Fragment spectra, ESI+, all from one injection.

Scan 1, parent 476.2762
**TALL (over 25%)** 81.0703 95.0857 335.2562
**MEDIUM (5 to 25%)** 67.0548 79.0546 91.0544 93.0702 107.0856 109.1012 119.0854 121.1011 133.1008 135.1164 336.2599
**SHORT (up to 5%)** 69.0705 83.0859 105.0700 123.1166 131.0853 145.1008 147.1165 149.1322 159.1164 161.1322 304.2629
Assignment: Level 3: LPE 18:3 | C23H42NO7P | [M+H]+. Double-bond position and branching are not determined. RT = 8.8 min.
Fragment ions: 335.2562 = C21H35O3+; 149.1322 = C11H17+; 135.1164 = C10H15+; 133.1008 = C10H13+; 131.0853 = C10H11+; 123.1166 = C9H15+; 121.1011 = C9H13+; 119.0854 = C9H11+; 109.1012 = C8H13+; 107.0856 = C8H11+; 105.0700 = C8H9+; 95.0857 = C7H11+; 93.0702 = C7H9+; 91.0544 = C7H7+; 81.0703 = C6H9+; 79.0546 = C6H7+; 69.0705 = C5H9+; 67.0548 = C5H7+

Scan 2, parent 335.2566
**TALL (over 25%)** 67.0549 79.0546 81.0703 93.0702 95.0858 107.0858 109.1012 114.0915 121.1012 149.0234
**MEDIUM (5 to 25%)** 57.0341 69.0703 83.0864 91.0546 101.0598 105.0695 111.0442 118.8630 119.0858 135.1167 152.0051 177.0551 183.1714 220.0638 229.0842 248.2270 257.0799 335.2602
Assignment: Ion formula C21H35O3+; adduct and structure open. Possibly formed in the source. RT = 8.8 min.
Fragment ions: 335.2602 = precursor; 135.1167 = C10H15+; 121.1012 = C9H13+; 119.0858 = C9H11+; 111.0442 = C6H7O2+; 109.1012 = C8H13+; 107.0858 = C8H11+; 105.0695 = C8H9+; 101.0598 = C5H9O2+; 95.0858 = C7H11+; 93.0702 = C7H9+; 91.0546 = C7H7+; 83.0864 = C6H11+; 81.0703 = C6H9+; 79.0546 = C6H7+; 69.0703 = C5H9+; 67.0549 = C5H7+; 57.0341 = C3H5O+

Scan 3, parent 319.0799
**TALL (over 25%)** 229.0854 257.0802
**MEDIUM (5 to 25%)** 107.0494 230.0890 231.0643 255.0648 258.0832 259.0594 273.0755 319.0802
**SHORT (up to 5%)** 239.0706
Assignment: Likely formula C16H14O7 ([M+H]+, ion C16H15O7+). RT = 8.8 min.
Fragment ions: 319.0802 = precursor; 273.0755 = C15H13O5+ (CH2O2 lost); 259.0594 = C14H11O5+ (C2H4O2 lost); 257.0802 = C15H13O4+ (CH2O3 lost); 255.0648 = C15H11O4+ (CH2O2 + H2O lost); 231.0643 = C13H11O4+ (C3H4O3 lost); 229.0854 = C14H13O3+ (C2H2O4 lost); 107.0494 = C7H7O+

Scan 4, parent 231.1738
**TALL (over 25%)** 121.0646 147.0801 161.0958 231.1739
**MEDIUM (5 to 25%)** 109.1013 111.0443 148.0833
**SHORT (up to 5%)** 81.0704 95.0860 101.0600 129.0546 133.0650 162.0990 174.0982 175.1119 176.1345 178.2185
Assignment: Likely formula C16H22O ([M+H]+, ion C16H23O+). RT = 8.8 min.
Fragment ions: 231.1739 = precursor; 175.1119 = C12H15O+ (C4H8 lost); 161.0958 = C11H13O+ (C5H10 lost); 147.0801 = C10H11O+ (C6H12 lost); 133.0650 = C9H9O+ (C7H14 lost); 121.0646 = C8H9O+; 109.1013 = C8H13+; 81.0704 = C6H9+
Structure candidates for C16H22O [M+H]+, most likely first: 4b,8,8-trimethyl-6,7,8a,9-tetrahydro-5H-fluoren-1-ol, CC1(C)CCCC2(C)c3cccc(O)c3CC12 (40%); other (60%)

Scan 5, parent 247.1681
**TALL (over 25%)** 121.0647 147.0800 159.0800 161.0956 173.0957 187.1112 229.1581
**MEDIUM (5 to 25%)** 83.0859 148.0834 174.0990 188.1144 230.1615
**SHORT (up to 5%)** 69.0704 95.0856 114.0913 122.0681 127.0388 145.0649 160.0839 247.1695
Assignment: Ion formula C16H23O2+; adduct and structure open. RT = 8.8 min.
Fragment ions: 247.1695 = precursor; 229.1581 = C16H21O+ (H2O lost); 187.1112 = C13H15O+ (C3H8O lost); 173.0957 = C12H13O+ (C4H10O lost); 161.0956 = C11H13O+ (C5H10O lost); 159.0800 = C11H11O+ (C5H12O lost); 147.0800 = C10H11O+; 145.0649 = C10H9O+; 121.0647 = C8H9O+; 83.0859 = C6H11+; 69.0704 = C5H9+

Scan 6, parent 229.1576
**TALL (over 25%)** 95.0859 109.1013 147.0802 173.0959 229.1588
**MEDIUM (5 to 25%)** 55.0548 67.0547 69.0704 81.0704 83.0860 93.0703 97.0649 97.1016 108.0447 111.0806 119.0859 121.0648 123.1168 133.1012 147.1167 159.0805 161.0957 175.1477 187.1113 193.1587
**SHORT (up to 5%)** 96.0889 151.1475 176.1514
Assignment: Ion formula C16H21O+; adduct and structure open. RT = 8.8 min.
Fragment ions: 229.1588 = precursor; 187.1113 = C13H15O+ (C3H6 lost); 175.1477 = C13H19+ (C3H2O lost); 173.0959 = C12H13O+ (C4H8 lost); 161.0957 = C11H13O+ (C5H8 lost); 159.0805 = C11H11O+ (C5H10 lost); 147.1167 = C11H15+ (C5H6O lost); 147.0802 = C10H11O+ (C6H10 lost); 133.1012 = C10H13+ (C6H8O lost); 123.1168 = C9H15+; 121.0648 = C8H9O+; 119.0859 = C9H11+; 111.0806 = C7H11O+; 109.1013 = C8H13+; 97.1016 = C7H13+; 97.0649 = C6H9O+; 95.0859 = C7H11+; 93.0703 = C7H9+; 83.0860 = C6H11+; 81.0704 = C6H9+; 69.0704 = C5H9+; 67.0547 = C5H7+; 55.0548 = C4H7+

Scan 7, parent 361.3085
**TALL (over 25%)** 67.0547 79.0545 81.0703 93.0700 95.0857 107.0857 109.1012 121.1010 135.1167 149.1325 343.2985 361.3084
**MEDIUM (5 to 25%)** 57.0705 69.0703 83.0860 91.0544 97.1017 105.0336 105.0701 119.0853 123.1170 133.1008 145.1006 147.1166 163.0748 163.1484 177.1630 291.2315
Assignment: Ion formula C24H41O2+; adduct and structure open. Likely class: Fatty Acyls. RT = 8.8 min.
Fragment ions: 361.3084 = precursor; 343.2985 = C24H39O+ (H2O lost); 291.2315 = C19H31O2+ (C5H10 lost); 177.1630 = C13H21+; 163.1484 = C12H19+; 163.0748 = C10H11O2+; 149.1325 = C11H17+; 147.1166 = C11H15+; 145.1006 = C11H13+; 135.1167 = C10H15+; 133.1008 = C10H13+; 123.1170 = C9H15+; 121.1010 = C9H13+; 119.0853 = C9H11+; 109.1012 = C8H13+; 107.0857 = C8H11+; 105.0701 = C8H9+; 105.0336 = C7H5O+; 97.1017 = C7H13+; 95.0857 = C7H11+; 93.0700 = C7H9+; 91.0544 = C7H7+; 83.0860 = C6H11+; 81.0703 = C6H9+; 79.0545 = C6H7+; 69.0703 = C5H9+; 67.0547 = C5H7+; 57.0705 = C4H9+

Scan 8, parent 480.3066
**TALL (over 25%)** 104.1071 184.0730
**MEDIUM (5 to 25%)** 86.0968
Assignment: Fragments are those of a lysophosphatidylcholine. Mass fits LPC 15:1, C23H46NO7P, as [M+H]+. RT = 8.9 min.
Fragment ions: 184.0730 = C5H15NO4P+; 104.1071 = C5H14NO+; 86.0968 = C5H12N+

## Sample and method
The study covers: Bacteria, Fungi
Instrument: Q Exactive Plus
Study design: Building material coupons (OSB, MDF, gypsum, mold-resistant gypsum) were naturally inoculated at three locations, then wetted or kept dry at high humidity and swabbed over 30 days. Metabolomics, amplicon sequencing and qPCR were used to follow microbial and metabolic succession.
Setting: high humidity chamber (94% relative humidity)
Material: building material coupon swab
Dataset: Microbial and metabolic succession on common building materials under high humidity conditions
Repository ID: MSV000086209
